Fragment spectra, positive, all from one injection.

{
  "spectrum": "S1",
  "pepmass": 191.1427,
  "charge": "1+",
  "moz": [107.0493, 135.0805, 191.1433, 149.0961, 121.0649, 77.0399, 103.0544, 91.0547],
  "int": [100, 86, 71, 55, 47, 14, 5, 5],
  "ion": ["C7H7O+ (C6H12 lost)", "C9H11O+ (C4H8 lost)", "C13H19O+ (precursor)", "C10H13O+ (C3H6 lost)", "C8H9O+ (C5H10 lost)", "", "C8H7+ (C5H12O lost)", "C7H7+ (C6H12O lost)"]
}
The ion is C13H19O+. (p = 1.00). RT = 43 s

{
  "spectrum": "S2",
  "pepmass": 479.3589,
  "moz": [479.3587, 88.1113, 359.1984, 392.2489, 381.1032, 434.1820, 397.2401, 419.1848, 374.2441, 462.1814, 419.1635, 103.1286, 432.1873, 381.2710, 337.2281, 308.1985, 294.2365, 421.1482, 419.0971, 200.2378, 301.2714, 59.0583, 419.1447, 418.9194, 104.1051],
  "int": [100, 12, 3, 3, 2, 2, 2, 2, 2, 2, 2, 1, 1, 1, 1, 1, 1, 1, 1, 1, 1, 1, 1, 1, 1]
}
No annotation. RT = 53 s

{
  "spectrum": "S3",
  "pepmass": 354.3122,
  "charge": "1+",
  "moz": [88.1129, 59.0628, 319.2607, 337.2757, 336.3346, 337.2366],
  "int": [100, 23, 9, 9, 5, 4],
  "ion": ["C5H14N+", "", "", "", "", ""]
}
The ion is C23H41NNa+. This ion alone may not settle the call. (p = 0.96). RT = 65 s

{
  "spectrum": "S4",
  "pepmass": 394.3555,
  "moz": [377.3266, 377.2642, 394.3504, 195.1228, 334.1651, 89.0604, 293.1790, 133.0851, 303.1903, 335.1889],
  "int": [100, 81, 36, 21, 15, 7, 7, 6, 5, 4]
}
No confident match or formula. RT = 113 s

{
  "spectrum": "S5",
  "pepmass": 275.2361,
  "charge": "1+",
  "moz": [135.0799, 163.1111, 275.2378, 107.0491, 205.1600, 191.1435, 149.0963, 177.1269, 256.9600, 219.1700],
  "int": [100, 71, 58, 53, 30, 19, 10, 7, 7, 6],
  "ion": ["C9H11O+ (C10H20 lost)", "C11H15O+ (C8H16 lost)", "C19H31O+ (precursor)", "C7H7O+ (C12H24 lost)", "C14H21O+ (C5H10 lost)", "C13H19O+ (C6H12 lost)", "C10H13O+ (C9H18 lost)", "C12H17O+ (C7H14 lost)", "", ""]
}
Level 4: C19H31O+. RT = 133 s

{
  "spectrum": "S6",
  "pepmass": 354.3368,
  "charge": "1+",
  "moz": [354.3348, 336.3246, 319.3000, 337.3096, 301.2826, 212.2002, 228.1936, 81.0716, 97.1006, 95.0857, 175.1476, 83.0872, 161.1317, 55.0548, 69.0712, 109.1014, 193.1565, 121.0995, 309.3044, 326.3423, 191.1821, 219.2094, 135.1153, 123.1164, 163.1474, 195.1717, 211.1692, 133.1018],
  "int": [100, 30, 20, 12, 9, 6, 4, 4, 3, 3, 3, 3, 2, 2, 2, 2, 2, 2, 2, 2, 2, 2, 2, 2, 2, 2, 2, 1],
  "ion": ["C22H44NO2+ (precursor)", "C22H42NO+ (H2O lost)", "C22H39O+ (H2O + NH3 lost)", "C22H41O2+ (NH3 lost)", "", "C13H26NO+ (C9H18O lost)", "", "", "C7H13+", "C7H11+", "C13H19+ (C9H25NO2 lost)", "", "C12H17+ (C10H27NO2 lost)", "C4H7+", "", "C8H13+", "", "", "", "C21H44NO+ (CO lost)", "", "", "", "C9H15+", "C12H19+ (C10H25NO2 lost)", "", "C13H23O2+ (C9H21N lost)", "C10H13+"]
}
The ion is C22H44NO2+. (p = 1.00). RT = 163 s

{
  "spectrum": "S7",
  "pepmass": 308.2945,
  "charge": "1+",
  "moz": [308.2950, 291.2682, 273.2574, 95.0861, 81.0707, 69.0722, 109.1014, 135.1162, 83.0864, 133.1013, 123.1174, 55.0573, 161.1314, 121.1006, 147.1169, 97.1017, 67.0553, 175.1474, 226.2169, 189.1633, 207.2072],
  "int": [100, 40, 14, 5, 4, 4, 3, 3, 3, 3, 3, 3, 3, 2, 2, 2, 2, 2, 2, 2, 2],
  "ion": ["C20H38NO+ (precursor)", "C20H35O+ (NH3 lost)", "C20H33+ (H2O + NH3 lost)", "C7H11+", "C6H9+", "", "C8H13+ (C12H25NO lost)", "C10H15+ (C10H23NO lost)", "C6H11+", "C10H13+ (C10H25NO lost)", "C9H15+ (C11H23NO lost)", "", "", "C9H13+ (C11H25NO lost)", "C11H15+ (C9H23NO lost)", "C7H13+", "", "", "C14H28NO+ (C6H10 lost)", "", ""]
}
The ion is C20H38NO+. (p = 0.99). RT = 172 s

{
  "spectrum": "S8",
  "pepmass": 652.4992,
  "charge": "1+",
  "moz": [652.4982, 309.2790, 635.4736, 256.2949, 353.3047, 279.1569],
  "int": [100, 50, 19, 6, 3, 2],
  "ion": ["C34H70NO10+ (precursor)", "C20H37O2+", "C34H67O10+ (NH3 lost)", "", "C22H41O3+", ""]
}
C34H70NO10+; most likely C34H66O10 as [M+NH4]+. No structure assigned. (p = 0.97). RT = 176 s.
Possible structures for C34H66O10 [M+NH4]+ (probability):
CCCCCCCCC=CCCCCCCCC(=O)OCCOCCOCCOCCOCCOCCOCCOCCO, p=0.46
other, p=0.54

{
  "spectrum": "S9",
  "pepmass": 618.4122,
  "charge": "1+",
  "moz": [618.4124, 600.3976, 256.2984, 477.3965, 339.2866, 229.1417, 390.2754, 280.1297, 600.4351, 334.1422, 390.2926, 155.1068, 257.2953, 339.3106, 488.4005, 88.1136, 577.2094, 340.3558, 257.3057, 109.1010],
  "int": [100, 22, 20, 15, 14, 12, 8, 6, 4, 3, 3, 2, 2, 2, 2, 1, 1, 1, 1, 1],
  "ion": ["C32H61NO8P+ (precursor)", "", "C17H38N+", "C30H53O4+ (C2H8NO4P lost)", "", "", "C20H41NO4P+", "C11H23NO5P+", "", "", "", "C9H15O2+", "", "", "", "", "", "C22H46NO+", "", "C8H13+"]
}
PE 27:2, C32H60NO8P, [M+H]+; phosphatidylethanolamine by its class-specific fragments. RT = 178 s

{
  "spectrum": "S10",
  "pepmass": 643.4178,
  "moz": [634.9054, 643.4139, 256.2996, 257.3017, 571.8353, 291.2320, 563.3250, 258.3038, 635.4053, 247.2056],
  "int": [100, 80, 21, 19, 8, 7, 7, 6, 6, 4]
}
Unassigned. RT = 181 s

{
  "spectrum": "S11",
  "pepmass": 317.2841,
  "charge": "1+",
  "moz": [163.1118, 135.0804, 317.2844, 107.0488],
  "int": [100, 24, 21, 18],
  "ion": ["C11H15O+ (C11H22 lost)", "C9H11O+ (C13H26 lost)", "C22H37O+ (precursor)", "C7H7O+"]
}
Ion formula probably C22H37O+. (p = 0.75). RT = 195 s

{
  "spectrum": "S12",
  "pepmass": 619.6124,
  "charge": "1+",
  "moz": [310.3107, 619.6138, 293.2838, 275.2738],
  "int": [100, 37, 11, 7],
  "ion": ["C20H40NO+", "C40H79N2O2+ (precursor)", "C20H37O+", "C20H35+"]
}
The ion is C40H79N2O2+. (p = 0.95). RT = 215 s

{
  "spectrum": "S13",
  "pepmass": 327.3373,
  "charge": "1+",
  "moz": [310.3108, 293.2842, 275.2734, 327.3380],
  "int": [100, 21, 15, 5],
  "ion": ["C20H40NO+ (NH3 lost)", "", "", "C20H43N2O+ (precursor)"]
}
C20H43N2O+; most likely C20H42N2O as [M+H]+. No structure assigned. (p = 0.87). RT = 216 s

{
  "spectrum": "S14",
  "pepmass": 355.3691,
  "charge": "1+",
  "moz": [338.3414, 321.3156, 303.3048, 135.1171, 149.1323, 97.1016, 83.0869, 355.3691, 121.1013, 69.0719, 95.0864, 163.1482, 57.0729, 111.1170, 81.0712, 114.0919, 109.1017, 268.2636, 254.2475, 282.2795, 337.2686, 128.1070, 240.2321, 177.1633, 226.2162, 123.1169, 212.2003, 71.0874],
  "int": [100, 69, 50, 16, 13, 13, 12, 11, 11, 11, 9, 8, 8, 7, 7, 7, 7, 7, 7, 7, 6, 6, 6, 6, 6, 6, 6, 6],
  "ion": ["C22H44NO+ (NH3 lost)", "", "", "C10H15+", "C11H17+", "C7H13+", "", "C22H47N2O+ (precursor)", "C9H13+", "", "C7H11+", "C12H19+ (C10H28N2O lost)", "", "C8H15+", "", "C6H12NO+", "C8H13+", "C17H34NO+ (C5H13N lost)", "C16H32NO+ (C6H15N lost)", "", "", "C7H14NO+", "C15H30NO+ (C7H17N lost)", "C13H21+ (C9H26N2O lost)", "C14H28NO+ (C8H19N lost)", "C9H15+", "C13H26NO+ (C9H21N lost)", ""]
}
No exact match. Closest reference: FA 22:1 amide ([M+H]+ 338.3417), shifted by +17.0265 (+H3N). That gives C22H47N2O+. The formula is firmer than the structure. RT = 270 s

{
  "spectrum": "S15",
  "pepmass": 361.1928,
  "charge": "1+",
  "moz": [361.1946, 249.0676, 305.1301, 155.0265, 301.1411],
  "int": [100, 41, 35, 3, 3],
  "ion": ["C21H30O3P+ (precursor)", "C13H14O3P+ (C8H16 lost)", "C17H22O3P+ (C4H8 lost)", "", ""]
}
C21H30O3P+; most likely C21H29O3P as [M+H]+. No structure assigned. Class: Benzene and substituted derivatives. (p = 0.96). RT = 277 s

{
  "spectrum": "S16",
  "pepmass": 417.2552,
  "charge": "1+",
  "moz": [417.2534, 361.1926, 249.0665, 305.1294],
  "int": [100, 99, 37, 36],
  "ion": ["C25H38O3P+ (precursor)", "C21H30O3P+ (C4H8 lost)", "C13H14O3P+ (C12H24 lost)", "C17H22O3P+ (C8H16 lost)"]
}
C25H38O3P+; most likely C25H37O3P as [M+H]+. No structure assigned. (p = 0.90). RT = 277 s.
Possible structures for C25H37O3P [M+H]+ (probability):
CC(C)(C)c1ccc(OP(C)(=O)Oc2ccc(C(C)(C)C)cc2C(C)(C)C)cc1 (in silico), p=0.08
Cc1ccc(OP(O)Oc2ccc(C(C)(C)C)cc2C(C)(C)C)c(C(C)(C)C)c1, p=0.05
Cc1cc(C(C)(C)C)ccc1OP(O)Oc1ccc(C(C)(C)C)cc1C(C)(C)C, p=0.04
other, p=0.83

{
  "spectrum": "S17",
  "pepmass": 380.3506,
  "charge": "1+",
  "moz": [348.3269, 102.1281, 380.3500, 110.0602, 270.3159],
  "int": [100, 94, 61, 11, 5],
  "ion": ["C23H42NO+ (CH4O lost)", "C6H16N+", "C24H46NO2+ (precursor)", "C6H8NO+", "C18H40N+ (C6H6O2 lost)"]
}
Formula only (level 4): C24H45NO2, [M+H]+. RT = 282 s

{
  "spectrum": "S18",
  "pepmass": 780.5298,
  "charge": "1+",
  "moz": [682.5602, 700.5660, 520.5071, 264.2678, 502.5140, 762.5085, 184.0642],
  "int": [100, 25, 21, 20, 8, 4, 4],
  "ion": ["C40H76NO7+ (H2O4S lost)", "", "C34H66NO2+", "C18H34N+", "", "", "C5H14NO4S+"]
}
C40H78NO11S+; most likely C40H77NO11S as [M+H]+. No structure assigned. (p = 0.95). RT = 302 s

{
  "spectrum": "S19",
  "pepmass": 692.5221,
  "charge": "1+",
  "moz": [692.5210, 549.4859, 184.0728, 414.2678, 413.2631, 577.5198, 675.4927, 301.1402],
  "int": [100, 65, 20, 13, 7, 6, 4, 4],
  "ion": ["C37H75NO8P+ (precursor)", "C35H65O4+ (C2H10NO4P lost)", "C5H15NO4P+", "", "", "", "C37H72O8P+ (NH3 lost)", "C11H26O7P+"]
}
The ion is C37H75NO8P+. (p = 0.92). RT = 340 s

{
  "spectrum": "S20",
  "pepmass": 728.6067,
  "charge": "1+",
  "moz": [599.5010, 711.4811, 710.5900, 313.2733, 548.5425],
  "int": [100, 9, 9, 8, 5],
  "ion": ["C39H67O4+ (C3H15NO4 lost)", "", "C42H80NO7+ (H2O lost)", "C19H37O3+", "C36H70NO2+ (C6H12O6 lost)"]
}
The ion is C42H82NO8+. (p = 0.97). RT = 343 s

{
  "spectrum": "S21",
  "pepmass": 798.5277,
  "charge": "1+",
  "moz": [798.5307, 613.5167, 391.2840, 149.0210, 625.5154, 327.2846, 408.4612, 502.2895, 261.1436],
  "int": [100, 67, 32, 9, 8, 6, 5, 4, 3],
  "ion": ["C43H77NO10P+ (precursor)", "C40H69O4+ (C3H8NO6P lost)", "C24H39O4+", "", "", "", "", "", ""]
}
Lipid: PS 37:4 (C43H76NO10P, [M+H]+). RT = 343 s

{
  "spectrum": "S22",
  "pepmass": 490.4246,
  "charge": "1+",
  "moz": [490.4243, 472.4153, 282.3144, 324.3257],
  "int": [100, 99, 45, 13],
  "ion": ["C31H56NO3+ (precursor)", "C31H54NO2+ (H2O lost)", "C19H40N+", "C21H42NO+ (C10H14O2 lost)"]
}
The ion is C31H56NO3+. (p = 0.98). RT = 344 s

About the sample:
Organism or sample type: Mus musculus
Time: 24 weeks of age
Treatment: control diet
Strain: C57BL/6
Material: dorsal root ganglia
Study: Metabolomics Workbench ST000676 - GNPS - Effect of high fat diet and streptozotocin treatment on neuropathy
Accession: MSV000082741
